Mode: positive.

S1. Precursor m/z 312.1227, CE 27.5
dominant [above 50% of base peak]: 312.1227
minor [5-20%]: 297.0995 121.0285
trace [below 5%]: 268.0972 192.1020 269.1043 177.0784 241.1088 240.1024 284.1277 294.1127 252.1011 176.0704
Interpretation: The ion is C18H18NO4+.
Assigned peaks: 121.0285 C7H5O2+ | 177.0784 C10H11NO2+• | 192.1020 C11H14NO2+ | 240.1024 C15H14NO2+ | 252.1011 C16H14NO2+ | 268.0972 C16H14NO3+ | 269.1043 C16H15NO3+• | 284.1277 C17H18NO3+ | 294.1127 C18H16NO3+ | 297.0995 C17H15NO4+• | 312.1227 C18H18NO4+ precursor

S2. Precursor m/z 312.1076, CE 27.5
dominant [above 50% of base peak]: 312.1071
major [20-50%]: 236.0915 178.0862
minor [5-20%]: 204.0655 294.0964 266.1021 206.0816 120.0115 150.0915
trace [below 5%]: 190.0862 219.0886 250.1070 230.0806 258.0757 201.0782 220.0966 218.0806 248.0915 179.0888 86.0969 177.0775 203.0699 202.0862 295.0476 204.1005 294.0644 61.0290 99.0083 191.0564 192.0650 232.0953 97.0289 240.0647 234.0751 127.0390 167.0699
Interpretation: Ion C14H18NO7+, likely [M+H]+ of C14H17NO7; structure open.
Assigned peaks: 86.0969 C5H12N+ | 150.0915 C9H12NO+ | 178.0862 C10H12NO2+ | 190.0862 C11H12NO2+ | 201.0782 C12H11NO2+• | 202.0862 C12H12NO2+ | 203.0699 C12H11O3+ | 204.0655 C11H10NO3+ | 206.0816 C11H12NO3+ | 218.0806 C12H12NO3+ | 219.0886 C12H13NO3+• | 220.0966 C12H14NO3+ | 230.0806 C13H12NO3+ | 236.0915 C12H14NO4+ | 248.0915 C13H14NO4+ | 250.1070 C13H16NO4+ | 258.0757 C14H12NO4+ | 266.1021 C13H16NO5+ | 294.0964 C14H16NO6+ | 312.1071 C14H18NO7+ precursor

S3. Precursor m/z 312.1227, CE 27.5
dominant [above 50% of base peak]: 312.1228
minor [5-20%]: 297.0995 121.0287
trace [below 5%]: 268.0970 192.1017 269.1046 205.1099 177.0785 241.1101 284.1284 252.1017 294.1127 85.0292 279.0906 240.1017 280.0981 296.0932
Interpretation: Ion C18H18NO4+, likely [M+H]+ of C18H17NO4; structure open.
Assigned peaks: 85.0292 C4H5O2+ | 121.0287 C7H5O2+ | 177.0785 C10H11NO2+• | 192.1017 C11H14NO2+ | 205.1099 C12H15NO2+• | 241.1101 C15H15NO2+• | 252.1017 C16H14NO2+ | 268.0970 C16H14NO3+ | 269.1046 C16H15NO3+• | 284.1284 C17H18NO3+ | 294.1127 C18H16NO3+ | 297.0995 C17H15NO4+• | 312.1228 C18H18NO4+ precursor

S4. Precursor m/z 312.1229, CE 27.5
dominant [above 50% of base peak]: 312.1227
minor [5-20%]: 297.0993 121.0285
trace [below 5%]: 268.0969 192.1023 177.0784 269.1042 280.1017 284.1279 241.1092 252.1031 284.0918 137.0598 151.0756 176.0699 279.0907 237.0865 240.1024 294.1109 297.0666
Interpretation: The ion is C18H18NO4+.
Assigned peaks: 121.0285 C7H5O2+ | 137.0598 C8H9O2+ | 151.0756 C9H11O2+ | 176.0699 C10H10NO2+ | 177.0784 C10H11NO2+• | 192.1023 C11H14NO2+ | 240.1024 C15H14NO2+ | 252.1031 C16H14NO2+ | 268.0969 C16H14NO3+ | 269.1042 C16H15NO3+• | 284.0918 C16H14NO4+ | 284.1279 C17H18NO3+ | 297.0993 C17H15NO4+• | 312.1227 C18H18NO4+ precursor

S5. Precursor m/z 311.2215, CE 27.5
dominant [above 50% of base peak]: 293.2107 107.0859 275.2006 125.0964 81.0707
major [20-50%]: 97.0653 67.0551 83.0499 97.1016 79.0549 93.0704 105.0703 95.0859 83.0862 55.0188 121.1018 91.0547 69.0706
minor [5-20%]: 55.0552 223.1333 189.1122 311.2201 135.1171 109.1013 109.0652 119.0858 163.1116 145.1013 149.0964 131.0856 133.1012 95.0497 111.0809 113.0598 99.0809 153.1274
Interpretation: The ion is C18H31O4+. Likely class: Fatty Acyls.
Assigned peaks: 55.0188 C3H3O+ | 55.0552 C4H7+ | 67.0551 C5H7+ | 69.0706 C5H9+ | 79.0549 C6H7+ | 81.0707 C6H9+ | 83.0499 C5H7O+ | 83.0862 C6H11+ | 91.0547 C7H7+ | 93.0704 C7H9+ | 95.0497 C6H7O+ | 95.0859 C7H11+ | 97.0653 C6H9O+ | 97.1016 C7H13+ | 99.0809 C6H11O+ | 105.0703 C8H9+ | 107.0859 C8H11+ | 109.0652 C7H9O+ | 109.1013 C8H13+ | 111.0809 C7H11O+ | 113.0598 C6H9O2+ | 119.0858 C9H11+ | 121.1018 C9H13+ | 125.0964 C8H13O+ | 131.0856 C10H11+ | 133.1012 C10H13+ | 135.1171 C10H15+ | 145.1013 C11H13+ | 149.0964 C10H13O+ | 153.1274 C10H17O+ | 163.1116 C11H15O+ | 189.1122 C9H17O4+ | 223.1333 C13H19O3+ | 275.2006 C18H27O2+ | 293.2107 C18H29O3+ | 311.2201 C18H31O4+ precursor

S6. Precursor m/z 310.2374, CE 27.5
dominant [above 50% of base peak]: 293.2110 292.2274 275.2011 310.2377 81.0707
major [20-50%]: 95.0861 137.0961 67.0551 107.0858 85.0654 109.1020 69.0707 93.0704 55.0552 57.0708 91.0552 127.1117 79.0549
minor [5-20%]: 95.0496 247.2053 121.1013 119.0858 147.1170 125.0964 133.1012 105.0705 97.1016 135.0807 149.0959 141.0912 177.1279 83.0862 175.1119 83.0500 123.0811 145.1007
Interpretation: The ion is C18H32NO3+.
Assigned peaks: 55.0552 C4H7+ | 57.0708 C4H9+ | 67.0551 C5H7+ | 69.0707 C5H9+ | 79.0549 C6H7+ | 81.0707 C6H9+ | 83.0500 C5H7O+ | 83.0862 C6H11+ | 85.0654 C5H9O+ | 91.0552 C7H7+ | 93.0704 C7H9+ | 95.0496 C6H7O+ | 95.0861 C7H11+ | 97.1016 C7H13+ | 105.0705 C8H9+ | 107.0858 C8H11+ | 109.1020 C8H13+ | 119.0858 C9H11+ | 121.1013 C9H13+ | 123.0811 C8H11O+ | 125.0964 C8H13O+ | 127.1117 C8H15O+ | 133.1012 C10H13+ | 135.0807 C9H11O+ | 137.0961 C9H13O+ | 141.0912 C8H13O2+ | 145.1007 C11H13+ | 147.1170 C11H15+ | 149.0959 C10H13O+ | 177.1279 C12H17O+ | 247.2053 C17H27O+ | 275.2011 C18H27O2+ | 292.2274 C18H30NO2+ | 293.2110 C18H29O3+ | 310.2377 C18H32NO3+ precursor

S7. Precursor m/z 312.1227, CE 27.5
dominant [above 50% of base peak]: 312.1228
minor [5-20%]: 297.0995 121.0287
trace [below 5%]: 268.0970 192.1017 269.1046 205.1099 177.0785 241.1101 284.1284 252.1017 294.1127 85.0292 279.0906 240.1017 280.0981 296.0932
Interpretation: Ion C18H18NO4+, likely [M+H]+ of C18H17NO4; structure open.
Assigned peaks: 85.0292 C4H5O2+ | 121.0287 C7H5O2+ | 177.0785 C10H11NO2+• | 192.1017 C11H14NO2+ | 205.1099 C12H15NO2+• | 241.1101 C15H15NO2+• | 252.1017 C16H14NO2+ | 268.0970 C16H14NO3+ | 269.1046 C16H15NO3+• | 284.1284 C17H18NO3+ | 294.1127 C18H16NO3+ | 297.0995 C17H15NO4+• | 312.1228 C18H18NO4+ precursor

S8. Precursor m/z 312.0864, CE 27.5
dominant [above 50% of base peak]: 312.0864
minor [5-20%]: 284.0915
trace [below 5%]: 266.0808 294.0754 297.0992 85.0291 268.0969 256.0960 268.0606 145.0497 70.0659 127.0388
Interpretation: The ion is C17H14NO5+.
Assigned peaks: 85.0291 C4H5O2+ | 127.0388 C6H7O3+ | 256.0960 C15H14NO3+ | 266.0808 C16H12NO3+ | 268.0606 C15H10NO4+ | 268.0969 C16H14NO3+ | 284.0915 C16H14NO4+ | 294.0754 C17H12NO4+ | 312.0864 C17H14NO5+ precursor

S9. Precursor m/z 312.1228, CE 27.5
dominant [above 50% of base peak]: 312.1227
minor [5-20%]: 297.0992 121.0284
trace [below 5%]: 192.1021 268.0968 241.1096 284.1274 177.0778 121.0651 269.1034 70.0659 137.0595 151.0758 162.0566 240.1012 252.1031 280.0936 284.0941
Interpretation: The ion is C18H18NO4+.
Assigned peaks: 70.0659 C4H8N+ | 121.0284 C7H5O2+ | 121.0651 C8H9O+ | 137.0595 C8H9O2+ | 151.0758 C9H11O2+ | 192.1021 C11H14NO2+ | 240.1012 C15H14NO2+ | 241.1096 C15H15NO2+• | 252.1031 C16H14NO2+ | 268.0968 C16H14NO3+ | 284.1274 C17H18NO3+ | 297.0992 C17H15NO4+• | 312.1227 C18H18NO4+ precursor

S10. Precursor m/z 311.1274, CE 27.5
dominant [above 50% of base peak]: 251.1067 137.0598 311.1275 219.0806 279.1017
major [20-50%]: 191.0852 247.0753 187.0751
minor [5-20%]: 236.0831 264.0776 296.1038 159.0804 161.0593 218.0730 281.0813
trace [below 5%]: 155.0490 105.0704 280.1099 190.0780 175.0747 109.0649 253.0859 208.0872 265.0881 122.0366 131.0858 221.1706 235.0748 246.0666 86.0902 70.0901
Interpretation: The ion is C19H19O4+.
Assigned peaks: 105.0704 C8H9+ | 137.0598 C8H9O2+ | 155.0490 C11H7O+ | 159.0804 C11H11O+ | 161.0593 C10H9O2+ | 187.0751 C12H11O2+ | 191.0852 C15H11+ | 219.0806 C16H11O+ | 236.0831 C16H12O2+• | 247.0753 C17H11O2+ | 251.1067 C17H15O2+ | 264.0776 C17H12O3+• | 279.1017 C18H15O3+ | 281.0813 C17H13O4+ | 296.1038 C18H16O4+• | 311.1275 C19H19O4+ precursor

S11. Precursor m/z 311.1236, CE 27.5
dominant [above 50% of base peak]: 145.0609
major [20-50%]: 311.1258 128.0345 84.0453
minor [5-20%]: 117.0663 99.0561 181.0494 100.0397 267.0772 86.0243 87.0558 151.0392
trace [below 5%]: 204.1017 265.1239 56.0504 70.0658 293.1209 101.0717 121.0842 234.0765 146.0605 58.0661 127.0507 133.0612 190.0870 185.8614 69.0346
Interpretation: Ion C14H19N2O6+, likely [M+H]+ of C14H18N2O6; structure open. Likely class: Carboxylic acids and derivatives.
Assigned peaks: 84.0453 C4H6NO+ | 86.0243 C3H4NO2+ | 87.0558 C3H7N2O+ | 99.0561 C4H7N2O+ | 100.0397 C4H6NO2+ | 117.0663 C4H9N2O2+ | 128.0345 C5H6NO3+ | 145.0609 C5H9N2O3+ | 151.0392 C8H7O3+ | 181.0494 C9H9O4+ | 311.1258 C14H19N2O6+ precursor

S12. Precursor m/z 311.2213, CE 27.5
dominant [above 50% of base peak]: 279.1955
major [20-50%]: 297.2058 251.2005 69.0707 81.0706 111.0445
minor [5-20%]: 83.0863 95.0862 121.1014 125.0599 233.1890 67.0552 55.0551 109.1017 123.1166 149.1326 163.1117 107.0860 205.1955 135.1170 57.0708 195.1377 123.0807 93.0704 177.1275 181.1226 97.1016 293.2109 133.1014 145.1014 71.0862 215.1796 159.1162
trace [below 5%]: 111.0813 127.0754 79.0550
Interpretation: The ion is C18H31O4+.
Assigned peaks: 55.0551 C4H7+ | 57.0708 C4H9+ | 67.0552 C5H7+ | 69.0707 C5H9+ | 71.0862 C5H11+ | 81.0706 C6H9+ | 83.0863 C6H11+ | 93.0704 C7H9+ | 95.0862 C7H11+ | 97.1016 C7H13+ | 107.0860 C8H11+ | 109.1017 C8H13+ | 111.0445 C6H7O2+ | 121.1014 C9H13+ | 123.0807 C8H11O+ | 123.1166 C9H15+ | 125.0599 C7H9O2+ | 133.1014 C10H13+ | 135.1170 C10H15+ | 145.1014 C11H13+ | 149.1326 C11H17+ | 159.1162 C12H15+ | 163.1117 C11H15O+ | 177.1275 C12H17O+ | 181.1226 C11H17O2+ | 195.1377 C12H19O2+ | 205.1955 C15H25+ | 215.1796 C16H23+ | 251.2005 C16H27O2+ | 279.1955 C17H27O3+ | 293.2109 C18H29O3+ | 297.2058 C17H29O4+

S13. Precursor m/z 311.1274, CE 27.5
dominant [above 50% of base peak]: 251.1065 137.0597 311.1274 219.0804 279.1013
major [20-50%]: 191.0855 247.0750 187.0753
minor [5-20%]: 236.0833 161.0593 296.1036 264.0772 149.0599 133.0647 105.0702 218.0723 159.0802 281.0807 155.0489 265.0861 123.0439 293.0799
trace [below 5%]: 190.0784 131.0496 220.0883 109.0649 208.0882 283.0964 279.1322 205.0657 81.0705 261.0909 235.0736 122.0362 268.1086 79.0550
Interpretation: The ion is C19H19O4+.
Assigned peaks: 105.0702 C8H9+ | 123.0439 C7H7O2+ | 133.0647 C9H9O+ | 137.0597 C8H9O2+ | 149.0599 C9H9O2+ | 155.0489 C11H7O+ | 159.0802 C11H11O+ | 161.0593 C10H9O2+ | 187.0753 C12H11O2+ | 191.0855 C15H11+ | 219.0804 C16H11O+ | 236.0833 C16H12O2+• | 247.0750 C17H11O2+ | 251.1065 C17H15O2+ | 264.0772 C17H12O3+• | 265.0861 C17H13O3+ | 279.1013 C18H15O3+ | 281.0807 C17H13O4+ | 296.1036 C18H16O4+• | 311.1274 C19H19O4+ precursor

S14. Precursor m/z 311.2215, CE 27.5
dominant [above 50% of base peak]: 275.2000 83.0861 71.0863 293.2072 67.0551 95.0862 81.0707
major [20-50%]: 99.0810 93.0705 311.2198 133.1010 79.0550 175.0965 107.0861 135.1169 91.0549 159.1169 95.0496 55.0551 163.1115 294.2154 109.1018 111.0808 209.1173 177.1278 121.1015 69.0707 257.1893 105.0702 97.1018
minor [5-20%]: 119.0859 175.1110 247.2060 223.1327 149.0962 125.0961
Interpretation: The ion is C18H31O4+.
Assigned peaks: 55.0551 C4H7+ | 67.0551 C5H7+ | 69.0707 C5H9+ | 71.0863 C5H11+ | 79.0550 C6H7+ | 81.0707 C6H9+ | 83.0861 C6H11+ | 91.0549 C7H7+ | 93.0705 C7H9+ | 95.0496 C6H7O+ | 95.0862 C7H11+ | 97.1018 C7H13+ | 99.0810 C6H11O+ | 105.0702 C8H9+ | 107.0861 C8H11+ | 109.1018 C8H13+ | 111.0808 C7H11O+ | 119.0859 C9H11+ | 121.1015 C9H13+ | 125.0961 C8H13O+ | 133.1010 C10H13+ | 135.1169 C10H15+ | 149.0962 C10H13O+ | 159.1169 C12H15+ | 163.1115 C11H15O+ | 175.0965 C8H15O4+ | 177.1278 C12H17O+ | 209.1173 C12H17O3+ | 223.1327 C13H19O3+ | 247.2060 C17H27O+ | 257.1893 C18H25O+ | 275.2000 C18H27O2+ | 311.2198 C18H31O4+ precursor

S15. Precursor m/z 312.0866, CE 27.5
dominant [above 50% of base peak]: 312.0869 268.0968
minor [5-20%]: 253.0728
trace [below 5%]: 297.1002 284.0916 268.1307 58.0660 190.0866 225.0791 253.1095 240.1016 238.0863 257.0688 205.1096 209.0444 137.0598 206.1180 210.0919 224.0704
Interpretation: Ion formula probably C17H14NO5+.
Assigned peaks: 253.0728 C15H11NO3+• | 268.0968 C16H14NO3+ | 284.0916 C16H14NO4+ | 312.0869 C17H14NO5+ precursor

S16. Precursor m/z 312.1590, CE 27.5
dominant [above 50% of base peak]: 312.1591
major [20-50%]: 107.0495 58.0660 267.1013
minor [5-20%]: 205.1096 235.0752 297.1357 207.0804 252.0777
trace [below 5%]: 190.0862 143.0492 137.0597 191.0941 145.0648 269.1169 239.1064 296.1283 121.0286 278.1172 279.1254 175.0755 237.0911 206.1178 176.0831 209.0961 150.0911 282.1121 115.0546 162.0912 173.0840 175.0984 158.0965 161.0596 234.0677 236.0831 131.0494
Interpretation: The ion is C19H22NO3+.
Assigned peaks: 58.0660 C3H8N+ | 107.0495 C7H7O+ | 121.0286 C7H5O2+ | 137.0597 C8H9O2+ | 143.0492 C10H7O+ | 145.0648 C10H9O+ | 175.0755 C11H11O2+ | 190.0862 C11H12NO2+ | 191.0941 C11H13NO2+• | 205.1096 C12H15NO2+• | 206.1178 C12H16NO2+ | 207.0804 C15H11O+ | 235.0752 C16H11O2+ | 237.0911 C16H13O2+ | 239.1064 C16H15O2+ | 252.0777 C16H12O3+• | 267.1013 C17H15O3+ | 269.1169 C17H17O3+ | 278.1172 C18H16NO2+ | 296.1283 C18H18NO3+ | 297.1357 C18H19NO3+• | 312.1591 C19H22NO3+ precursor
Candidates for C19H22NO3 [M]+, with the chance of each: 0.34 COc1cc2c(cc1O)C(Cc1ccc(O)cc1)[N+](C)(C)C=C2 | 0.04 Quettamine ion, COc1ccc2c3c1OC(c1ccc(O)cc1)C3[N+](C)(C)CC2 | 0.62 none of these

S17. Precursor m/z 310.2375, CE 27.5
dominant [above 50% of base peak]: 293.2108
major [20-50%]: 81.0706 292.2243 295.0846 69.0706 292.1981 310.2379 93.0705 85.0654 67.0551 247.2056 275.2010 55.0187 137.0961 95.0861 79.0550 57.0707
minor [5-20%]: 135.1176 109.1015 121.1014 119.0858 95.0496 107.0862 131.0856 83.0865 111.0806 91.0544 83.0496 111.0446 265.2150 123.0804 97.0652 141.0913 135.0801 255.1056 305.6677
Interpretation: The ion is C18H32NO3+.
Assigned peaks: 55.0187 C3H3O+ | 57.0707 C4H9+ | 67.0551 C5H7+ | 69.0706 C5H9+ | 79.0550 C6H7+ | 81.0706 C6H9+ | 83.0496 C5H7O+ | 83.0865 C6H11+ | 85.0654 C5H9O+ | 91.0544 C7H7+ | 93.0705 C7H9+ | 95.0496 C6H7O+ | 95.0861 C7H11+ | 97.0652 C6H9O+ | 107.0862 C8H11+ | 109.1015 C8H13+ | 111.0446 C6H7O2+ | 111.0806 C7H11O+ | 119.0858 C9H11+ | 121.1014 C9H13+ | 123.0804 C8H11O+ | 131.0856 C10H11+ | 135.0801 C9H11O+ | 135.1176 C10H15+ | 137.0961 C9H13O+ | 141.0913 C8H13O2+ | 247.2056 C17H27O+ | 275.2010 C18H27O2+ | 293.2108 C18H29O3+ | 310.2379 C18H32NO3+ precursor

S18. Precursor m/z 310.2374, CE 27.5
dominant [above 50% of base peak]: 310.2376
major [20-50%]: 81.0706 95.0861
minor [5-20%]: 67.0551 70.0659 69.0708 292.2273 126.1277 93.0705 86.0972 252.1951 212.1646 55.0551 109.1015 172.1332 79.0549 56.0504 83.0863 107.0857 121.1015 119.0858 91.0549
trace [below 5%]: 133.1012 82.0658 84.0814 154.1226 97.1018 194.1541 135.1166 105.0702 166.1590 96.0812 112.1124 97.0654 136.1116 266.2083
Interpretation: The ion is C18H32NO3+.
Assigned peaks: 55.0551 C4H7+ | 56.0504 C3H6N+ | 67.0551 C5H7+ | 69.0708 C5H9+ | 70.0659 C4H8N+ | 79.0549 C6H7+ | 81.0706 C6H9+ | 82.0658 C5H8N+ | 83.0863 C6H11+ | 84.0814 C5H10N+ | 86.0972 C5H12N+ | 91.0549 C7H7+ | 93.0705 C7H9+ | 95.0861 C7H11+ | 96.0812 C6H10N+ | 97.0654 C6H9O+ | 97.1018 C7H13+ | 105.0702 C8H9+ | 107.0857 C8H11+ | 109.1015 C8H13+ | 112.1124 C7H14N+ | 119.0858 C9H11+ | 121.1015 C9H13+ | 126.1277 C8H16N+ | 133.1012 C10H13+ | 135.1166 C10H15+ | 136.1116 C9H14N+ | 154.1226 C9H16NO+ | 166.1590 C11H20N+ | 172.1332 C9H18NO2+ | 194.1541 C12H20NO+ | 212.1646 C12H22NO2+ | 252.1951 C15H26NO2+ | 292.2273 C18H30NO2+ | 310.2376 C18H32NO3+ precursor
Candidates for C18H33NO4 [M+H-H2O]+, with the chance of each: 0.12 10-nitrooleic acid, CCCCCCCCC(=CCCCCCCCC(=O)O)[N+](=O)[O-] | 0.04 18-nitrooctadec-9-enoic acid, O=C(O)CCCCCCCC=CCCCCCCCC[N+](=O)[O-] | 0.84 none of these

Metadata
Organism listed for the study: Coptis chinensis
Acquired on: Q Exactive
Title: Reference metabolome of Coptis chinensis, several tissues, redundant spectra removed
